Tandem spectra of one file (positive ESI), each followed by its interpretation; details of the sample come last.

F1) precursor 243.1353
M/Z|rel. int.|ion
97.0763|4|
120.0554|7|C6H6N3+
122.0712|3|
124.0872|2|
134.0716|3|
161.0824|88|C8H9N4+ loss of C4H6N2
179.0930|36|
202.1089|100|C10H12N5+ loss of C2H3N
220.1196|79|
243.1354|21|precursor
Annotation: Ion formula C12H15N6+; adduct and structure open. Another ion of the same compound would help confirm this. RT = 12.9 min

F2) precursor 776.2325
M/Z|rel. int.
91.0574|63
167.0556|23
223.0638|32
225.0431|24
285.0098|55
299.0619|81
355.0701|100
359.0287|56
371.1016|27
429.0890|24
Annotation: No annotation. RT = 12.9 min

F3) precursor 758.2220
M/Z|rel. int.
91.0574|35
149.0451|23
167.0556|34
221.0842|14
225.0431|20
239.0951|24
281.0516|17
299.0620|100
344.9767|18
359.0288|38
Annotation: Not annotated. RT = 13.1 min

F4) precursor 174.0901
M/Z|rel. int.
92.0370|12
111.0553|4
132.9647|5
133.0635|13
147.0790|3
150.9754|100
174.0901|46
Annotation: Not annotated. RT = 13.1 min

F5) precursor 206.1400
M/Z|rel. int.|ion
83.0606|40|C4H7N2+
107.0605|25|C6H7N2+ loss of C4H9N3
113.9638|24|
114.9661|9|
124.0870|79|C6H10N3+ loss of C4H6N2
131.9743|5|
148.0870|64|C8H10N3+ loss of C2H6N2
165.1136|100|C8H13N4+ loss of C2H3N
189.1133|10|C10H13N4+ loss of NH3
206.1395|15|precursor
Annotation: Ion formula C10H16N5+; adduct and structure open. RT = 13.1 min

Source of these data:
Source given for the study: environmental samples
Instrument: Q Exactive
Study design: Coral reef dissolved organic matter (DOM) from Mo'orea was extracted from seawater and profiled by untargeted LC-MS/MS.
Method: Q Exactive LC-MS/MS, PPL extract
Setting: coral reef, Mo'orea
Material: seawater DOM (PPL extract)
Title: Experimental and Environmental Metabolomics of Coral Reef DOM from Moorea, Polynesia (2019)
